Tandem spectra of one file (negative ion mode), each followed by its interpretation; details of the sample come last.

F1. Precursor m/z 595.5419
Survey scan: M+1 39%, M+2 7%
535.520:100[C34H67N2O2- loss of C2H4O2] 297.291:92[C18H37N2O-] 254.249:13[C16H32NO-] 269.260:3 325.323:3 268.264:3
Annotation: Composition C36H71N2O4-; not identified further. Class: Fatty Acyls. It comes off at 0.7 min. Collision energy 77.

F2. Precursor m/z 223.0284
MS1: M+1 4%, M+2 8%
223.029:100[precursor] 74.991:26[C2H3OS-] 59.967:15 149.010:6[C4H5O6- loss of C3H6S] 206.998:4 93.001:3[C2H5O2S-] 93.934:1 114.057:1
Annotation: The ion is best explained as C7H11O6S-. It comes off at 0.7 min. Collision energy 77.

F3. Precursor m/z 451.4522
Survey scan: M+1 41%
451.453:100[precursor] 407.389:1[C27H51O2- loss of C3H8] 59.014:1[C2H3O2-] 136.935:1 299.952:1
Annotation: Composition C30H59O2-; not identified further. It comes off at 0.7 min. Collision energy 77.

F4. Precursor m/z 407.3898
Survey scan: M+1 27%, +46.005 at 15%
407.390:100[precursor] 363.364:4[C25H47O- loss of C2H4O] 96.961:2 83.051:1[C5H7O-] 325.312:1[C21H41O2- loss of C6H10] 186.833:1
Annotation: Composition C27H51O2-; not identified further. It comes off at 0.7 min. Collision energy 77.
Ranked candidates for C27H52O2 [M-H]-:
- 2,4,6-trimethyltetracos-2-enoic acid, CCCCCCCCCCCCCCCCCCC(C)CC(C)C=C(C)C(=O)O, p=0.20
- not listed, p=0.80

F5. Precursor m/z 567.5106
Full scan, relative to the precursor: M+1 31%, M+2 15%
507.491:100[C32H63N2O2- loss of C2H4O2] 269.260:51[C16H33N2O-] 297.292:50[C18H37N2O-] 254.249:10[C16H32NO-] 226.216:8 317.328:7 325.694:7 197.934:6 325.319:6
Annotation: Composition C34H67N2O4-; not identified further. Class: Fatty Acyls. It comes off at 0.7 min. Collision energy 77.

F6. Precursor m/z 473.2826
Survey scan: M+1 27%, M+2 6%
473.283:100[precursor] 205.160:11[C14H21O-] 457.251:5[C27H38O4P- loss of CH4] 78.959:3[O3P-] 62.964:2 458.258:1[C27H39O4P-•] 173.098:1[C12H13O-] 59.014:1 267.116:1[C14H20O3P-] 443.238:1 96.960:1
Annotation: C28H42O4P-; most likely C28H43O4P as [M-H]-. No structure assigned. Class: Organic phosphoric acids and derivatives. It comes off at 0.7 min. Collision energy 77.
Ranked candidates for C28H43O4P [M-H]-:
- bis(2,4-ditert-butylphenyl) hydrogen phosphate, CC(C)(C)c1ccc(OP(=O)(O)Oc2ccc(C(C)(C)C)cc2C(C)(C)C)c(C(C)(C)C)c1, p=0.46
- bis(3,5-ditert-butyl-4-hydroxyphenyl)phosphinic acid, CC(C)(C)c1cc(P(=O)(O)c2cc(C(C)(C)C)c(O)c(C(C)(C)C)c2)cc(C(C)(C)C)c1O, p=0.09
- CC(C)(C)CC(C)(C)c1ccc(OP(=O)(O)Oc2ccc(C(C)(C)CC(C)(C)C)cc2)cc1, p=0.06
- bis(3,5-ditert-butylphenyl) hydrogen phosphate, CC(C)(C)c1cc(OP(=O)(O)Oc2cc(C(C)(C)C)cc(C(C)(C)C)c2)cc(C(C)(C)C)c1, p=0.03
- not listed, p=0.36

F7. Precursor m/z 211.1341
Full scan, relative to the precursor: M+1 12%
167.144:100[C11H19O- loss of CO2] 154.064:66[C8H10O3-•] 109.066:32[C7H9O-] 111.082:28[C7H11O-] 211.134:23[precursor] 139.040:8[C7H7O3- loss of C5H12] 125.097:6[C8H13O- loss of C4H6O2]
Annotation: C12H19O3-; most likely C12H20O3 as [M-H]-. No structure assigned. It comes off at 0.7 min. Collision energy 77.
Ranked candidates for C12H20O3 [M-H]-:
- 2-tert-butyl-5,5-dimethyl-4-oxohex-2-enoic acid, CC(C)(C)C(=O)C=C(C(=O)O)C(C)(C)C, p=0.06
- 3,3-bis(2-methylpropyl)oxolane-2,5-dione, CC(C)CC1(CC(C)C)CC(=O)OC1=O, p=0.06
- 3,5-ditert-butyl-5-hydroxyfuran-2-one, CC(C)(C)C1=CC(O)(C(C)(C)C)OC1=O, p=0.06
- 3,4-ditert-butyloxolane-2,5-dione, CC(C)(C)C1C(=O)OC(=O)C1C(C)(C)C, p=0.03
- not listed, p=0.79

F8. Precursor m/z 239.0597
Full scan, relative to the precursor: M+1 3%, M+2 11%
223.028:100[C7H11O6S- loss of CH4] 74.991:24[C2H3OS-] 59.967:14 91.022:11[C3H7OS-] 195.175:3 93.001:2
Annotation: Formula C8H16O6S ([M-H]-), rings plus double bonds: 1. No structure assigned. It comes off at 0.7 min. Collision energy 77.

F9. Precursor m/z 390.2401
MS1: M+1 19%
390.240:100[precursor] 372.230:10[C21H30N3O3- loss of H2O] 175.015:6 305.174:5[C16H23N3O3-•] 248.104:3[C12H14N3O3-] 232.086:2[C12H12N2O3-•] 100.077:1[C5H10NO-] 289.155:1[C16H21N2O3-] 65.014:1[C3HN2-]
Annotation: C21H32N3O4-; most likely C21H33N3O4 as [M-H]-. No structure assigned. It comes off at 0.7 min. Collision energy 77.
Ranked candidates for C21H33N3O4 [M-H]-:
- CC(C)(C)C(=O)Nc1cc(NC(=O)C(C)(C)C)c(O)c(NC(=O)C(C)(C)C)c1 (in silico), p=0.14
- CC(C)(C)NC(=O)c1cc(NC(=O)C(C)(C)C)c(O)c(NC(=O)C(C)(C)C)c1, p=0.06
- CC(C)(C)NC(=O)c1cc(NC(=O)C(C)(C)C)cc(NC(=O)C(C)(C)C)c1O, p=0.03
- not listed, p=0.77

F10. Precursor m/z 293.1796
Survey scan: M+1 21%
96.960:100[HO4S-] 293.179:91[precursor] 221.155:48[C14H21O2- loss of H8O2S] 79.957:34 236.105:30 220.147:25 95.952:7 192.116:4 71.014:3[C3H3O2-]
Annotation: [M-H]- of Myristyl sulfate (C14H30O4S); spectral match. CCCCCCCCCCCCCCOS(=O)(=O)O Chain isomers are possible. Compound class: Organic sulfuric acids and derivatives. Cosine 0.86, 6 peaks. It comes off at 0.8 min. Collision energy 77.

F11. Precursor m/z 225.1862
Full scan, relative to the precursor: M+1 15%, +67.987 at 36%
225.186:100[precursor] 181.161:2[C12H21O- loss of C2H4O] 99.045:2[C5H7O2-] 207.176:1[C14H23O- loss of H2O] 59.014:1[C2H3O2-] 59.967:1
Annotation: Composition C14H25O2-; not identified further. May be an in-source fragment. It comes off at 0.8 min. Collision energy 77.

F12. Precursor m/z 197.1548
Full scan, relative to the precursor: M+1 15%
197.155:100[precursor] 59.014:7[C2H3O2-] 140.085:3 179.144:3[C12H19O- loss of H2O] 153.128:2[C10H17O- loss of C2H4O] 172.142:2
Annotation: C12H21O2-; most likely C12H22O2 as [M-H]-. No structure assigned. It comes off at 0.8 min. Collision energy 77.

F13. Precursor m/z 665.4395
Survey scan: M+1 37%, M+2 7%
199.170:100[C12H23O2-] 227.202:44[C14H27O2-] 255.233:44[C16H31O2-] 78.959:32[O3P-] 152.996:14[C3H6O5P-] 171.007:5[C3H8O6P-] 391.225:2
Annotation: PG 28:0, C34H67O10P, [M-H]-; phosphatidylglycerol (or its isomer BMP) by its class-specific fragments. Sum composition; the individual chains are not resolved. It comes off at 0.8 min. Collision energy 77.

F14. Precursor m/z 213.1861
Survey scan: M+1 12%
213.186:100[precursor] 169.160:3[C11H21O- loss of C2H4O] 99.046:1[C5H7O2-] 189.885:1 120.152:1 76.107:1
Annotation: Composition C13H25O2-; not identified further. It comes off at 0.9 min. Collision energy 77.

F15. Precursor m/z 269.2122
59.014:100[C2H3O2-] 269.213:92[precursor] 225.222:15[C15H29O- loss of CO2] 72.993:9[C2HO3-] 57.035:8[C3H5O-] 129.056:7[C6H9O3-] 251.203:7[C16H27O2- loss of H2O] 62.964:5 197.191:4[C13H25O- loss of C3H4O2] 83.051:3 80.891:3
Annotation: Composition C16H29O3-; not identified further. May be an in-source fragment. It comes off at 0.9 min. Collision energy 77.

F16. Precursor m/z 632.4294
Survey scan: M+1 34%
253.217:100[C16H29O2-] 199.171:73[C12H23O2-] 78.959:26[O3P-] 225.185:17[C14H25O2-] 227.203:7 140.013:7[C2H7NO4P-] 199.194:3 447.240:3 147.072:2 142.175:2
Annotation: Lipid: PE 12:0_16:1 (C33H64NO8P, [M-H]-). It comes off at 0.9 min. Collision energy 77.

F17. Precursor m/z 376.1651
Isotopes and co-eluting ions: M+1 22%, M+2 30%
340.189:100[C16H26N3O5- loss of HCl] 116.072:64[C5H10NO2-] 105.917:42 100.865:38 198.230:33 130.088:31[C6H12NO2-] 116.879:31
Annotation: C16H27ClN3O5-; most likely C16H27N3O5 as [M+Cl]-. No structure assigned. This ion alone may not settle the call. It comes off at 1.0 min. Collision energy 77.

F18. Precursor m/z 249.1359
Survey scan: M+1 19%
169.098:100[C8H13N2O2- loss of C4H4N2] 67.030:13[C3H3N2-] 174.958:11 73.030:10[C3H5O2-] 52.946:10 173.131:10
Annotation: C12H17N4O2-; most likely C12H18N4O2 as [M-H]-. No structure assigned. Class: Carboxylic acids and derivatives. It comes off at 1.0 min. Collision energy 77.
Ranked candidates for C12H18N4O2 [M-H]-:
- Cyclo(histidyl-leucyl), CC(C)CC1NC(=O)C(Cc2cnc[nH]2)NC1=O, p=0.13
- not listed, p=0.87

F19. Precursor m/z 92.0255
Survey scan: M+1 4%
65.015:100[C3HN2- loss of HCN] 92.026:86[precursor] 41.015:27 50.004:19[C3N- loss of CH2N2] 66.007:11
Annotation: C4H2N3-; most likely C4H3N3 as [M-H]-. No structure assigned. It comes off at 1.3 min. Collision energy 77.

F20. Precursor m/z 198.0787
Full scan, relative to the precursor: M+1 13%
171.068:100[C9H7N4- loss of HCN] 198.080:80[precursor] 65.015:38[C3HN2-] 157.052:29[C8H5N4- loss of C2H3N] 156.057:29[C9H6N3- loss of CH2N2] 130.042:24[C7H4N3- loss of C3H4N2] 179.983:22 105.046:22[C6H5N2- loss of C4H3N3] 158.061:17 144.058:15 91.031:12[C5H3N2-] 61.922:11
Annotation: Composition C10H8N5-; not identified further. It comes off at 1.5 min. Collision energy 77.

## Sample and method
Organism: Escherichia coli
Acquired on: Thermo Orbitrap Exploris 240
Sample: strain: clinical isolate; time: 0 h; material: bacterial cell pellet; dose: 4x MIC
Study: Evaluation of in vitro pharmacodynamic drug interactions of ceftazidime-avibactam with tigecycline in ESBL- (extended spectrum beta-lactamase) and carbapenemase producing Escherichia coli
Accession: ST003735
